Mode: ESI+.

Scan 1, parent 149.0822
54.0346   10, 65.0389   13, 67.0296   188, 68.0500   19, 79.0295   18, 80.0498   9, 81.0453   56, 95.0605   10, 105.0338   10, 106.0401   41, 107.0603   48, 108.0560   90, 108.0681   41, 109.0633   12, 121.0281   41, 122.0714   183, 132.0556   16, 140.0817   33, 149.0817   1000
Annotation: The ion is C7H9N4+. (p = 1.00). Eluted at 9.6 min.
Annotated peaks: 54.0346: C3H4N+ (C4H5N3 lost); 65.0389: C5H5+ (C2H4N4 lost); 67.0296: C3H3N2+ (C4H6N2 lost); 68.0500: C4H6N+ (C3H3N3 lost); 79.0295: C4H3N2+ (C3H6N2 lost); 80.0498: C5H6N+ (C2H3N3 lost); 81.0453: C4H5N2+ (C3H4N2 lost); 95.0605: C5H7N2+ (C2H2N2 lost); 106.0401: C5H4N3+ (C2H5N lost); 107.0603: C6H7N2+ (CH2N2 lost); 108.0560: C5H6N3+ (C2H3N lost); 108.0681: C6H8N2+•; 122.0714: C6H8N3+ (HCN lost); 132.0556: C7H6N3+ (NH3 lost); 149.0817: C7H9N4+ (precursor)

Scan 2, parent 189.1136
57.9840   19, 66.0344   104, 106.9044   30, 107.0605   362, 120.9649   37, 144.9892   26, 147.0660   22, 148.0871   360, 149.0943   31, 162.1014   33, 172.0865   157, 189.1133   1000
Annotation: The ion is C10H13N4+. (p = 0.99). Eluted at 9.6 min.
Annotated peaks: 66.0344: C4H4N+; 107.0605: C6H7N2+ (C4H6N2 lost); 147.0660: C7H7N4+ (C3H6 lost); 148.0871: C8H10N3+ (C2H3N lost); 172.0865: C10H10N3+ (NH3 lost); 189.1133: C10H13N4+ (precursor)

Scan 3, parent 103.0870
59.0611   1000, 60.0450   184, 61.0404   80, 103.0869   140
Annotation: Ion C4H11N2O+, likely [M+H]+ of C4H10N2O; structure open. (p = 0.92). Eluted at 9.7 min.
Annotated peaks: 59.0611: C2H7N2+ (C2H4O lost); 60.0450: C2H6NO+ (C2H5N lost); 103.0869: C4H11N2O+ (precursor)
Candidates for C4H10N2O [M+H]+, with the chance of each: 2,5-dimethyl-1,3,4-oxadiazolidine, CC1NNC(C)O1, p=9%; 3,5-dimethyl-1,2,4-oxadiazolidine, CC1NOC(C)N1, p=3%; other, p=88%

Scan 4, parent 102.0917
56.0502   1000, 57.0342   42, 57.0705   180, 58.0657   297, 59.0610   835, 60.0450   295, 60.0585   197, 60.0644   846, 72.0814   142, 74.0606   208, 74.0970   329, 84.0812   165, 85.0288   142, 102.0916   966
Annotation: The ion is C5H12NO+. (p = 0.96). Eluted at 9.7 min.
Annotated peaks: 56.0502: C3H6N+ (C2H6O lost); 57.0342: C3H5O+ (C2H7N lost); 57.0705: C4H9+ (CH3NO lost); 58.0657: C3H8N+ (C2H4O lost); 60.0450: C2H6NO+ (C3H6 lost); 72.0814: C4H10N+ (CH2O lost); 74.0606: C3H8NO+ (C2H4 lost); 74.0970: C4H12N+ (CO lost); 84.0812: C5H10N+ (H2O lost); 102.0916: C5H12NO+ (precursor)

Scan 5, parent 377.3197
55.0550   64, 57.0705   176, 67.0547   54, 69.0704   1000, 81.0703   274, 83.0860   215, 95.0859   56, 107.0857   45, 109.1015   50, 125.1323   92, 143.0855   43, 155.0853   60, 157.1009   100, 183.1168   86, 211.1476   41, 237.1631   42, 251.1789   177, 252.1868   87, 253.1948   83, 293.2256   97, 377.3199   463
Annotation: The ion is C28H41+. Class: Steroids and steroid derivatives. (p = 1.00). Eluted at 9.8 min.
Annotated peaks: 55.0550: C4H7+; 57.0705: C4H9+; 67.0547: C5H7+; 69.0704: C5H9+; 81.0703: C6H9+; 83.0860: C6H11+; 95.0859: C7H11+; 107.0857: C8H11+; 109.1015: C8H13+; 125.1323: C9H17+; 143.0855: C11H11+; 155.0853: C12H11+; 157.1009: C12H13+; 183.1168: C14H15+; 211.1476: C16H19+; 251.1789: C19H23+; 253.1948: C19H25+; 293.2256: C22H29+ (C6H12 lost); 377.3199: C28H41+ (precursor)

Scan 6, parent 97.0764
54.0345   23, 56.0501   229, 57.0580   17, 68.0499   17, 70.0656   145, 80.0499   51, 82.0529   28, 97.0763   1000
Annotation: The ion is C5H9N2+. (p = 1.00). Eluted at 9.8 min.
Annotated peaks: 54.0345: C3H4N+ (C2H5N lost); 56.0501: C3H6N+ (C2H3N lost); 68.0499: C4H6N+ (CH3N lost); 70.0656: C4H8N+ (HCN lost); 80.0499: C5H6N+ (NH3 lost); 97.0763: C5H9N2+ (precursor)

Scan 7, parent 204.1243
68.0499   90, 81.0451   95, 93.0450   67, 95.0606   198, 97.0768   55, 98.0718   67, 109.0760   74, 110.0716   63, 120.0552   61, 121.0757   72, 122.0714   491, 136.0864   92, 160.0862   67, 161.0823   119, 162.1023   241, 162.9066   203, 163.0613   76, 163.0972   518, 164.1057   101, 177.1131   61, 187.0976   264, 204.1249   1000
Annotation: The ion is C10H14N5+. (p = 0.99). Eluted at 9.8 min.
Annotated peaks: 68.0499: C4H6N+; 81.0451: C4H5N2+; 93.0450: C5H5N2+; 95.0606: C5H7N2+; 97.0768: C5H9N2+; 98.0718: C4H8N3+; 109.0760: C6H9N2+ (C4H5N3 lost); 110.0716: C5H8N3+ (C5H6N2 lost); 120.0552: C6H6N3+ (C4H8N2 lost); 121.0757: C7H9N2+ (C3H5N3 lost); 122.0714: C6H8N3+ (C4H6N2 lost); 136.0864: C7H10N3+ (C3H4N2 lost); 161.0823: C8H9N4+ (C2H5N lost); 162.1023: C9H12N3+ (CH2N2 lost); 163.0972: C8H11N4+ (C2H3N lost); 164.1057: C8H12N4+•; 187.0976: C10H11N4+ (NH3 lost); 204.1249: C10H14N5+ (precursor)

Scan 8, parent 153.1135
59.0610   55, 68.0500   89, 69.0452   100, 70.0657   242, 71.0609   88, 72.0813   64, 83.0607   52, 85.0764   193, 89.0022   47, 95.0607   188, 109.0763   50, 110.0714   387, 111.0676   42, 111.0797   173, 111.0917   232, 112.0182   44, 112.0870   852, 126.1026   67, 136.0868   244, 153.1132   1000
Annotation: The ion is C7H13N4+. (p = 1.00). Eluted at 9.8 min.
Annotated peaks: 59.0610: C2H7N2+ (C5H6N2 lost); 68.0500: C4H6N+ (C3H7N3 lost); 69.0452: C3H5N2+ (C4H8N2 lost); 70.0657: C4H8N+ (C3H5N3 lost); 71.0609: C3H7N2+ (C4H6N2 lost); 72.0813: C4H10N+ (C3H3N3 lost); 83.0607: C4H7N2+ (C3H6N2 lost); 85.0764: C4H9N2+ (C3H4N2 lost); 95.0607: C5H7N2+ (C2H6N2 lost); 109.0763: C6H9N2+ (CH4N2 lost); 110.0714: C5H8N3+ (C2H5N lost); 111.0676: C4H7N4+ (C3H6 lost); 111.0917: C6H11N2+ (CH2N2 lost); 112.0870: C5H10N3+ (C2H3N lost); 126.1026: C6H12N3+ (HCN lost); 136.0868: C7H10N3+ (NH3 lost); 153.1132: C7H13N4+ (precursor)

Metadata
MS platform: Q Exactive Plus
Preparation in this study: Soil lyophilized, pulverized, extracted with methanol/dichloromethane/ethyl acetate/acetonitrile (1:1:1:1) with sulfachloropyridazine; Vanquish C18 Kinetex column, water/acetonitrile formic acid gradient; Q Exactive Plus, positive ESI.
This injection: method: C18 reverse phase, positive mode, Q Exactive Plus; state: OK; material: backyard soil; setting: city: Oklahoma City; extract: methanol/dichloromethane/ethyl acetate/acetonitrile 1:1:1:1
Study: Universtiy of Oklahoma USA soils 2019
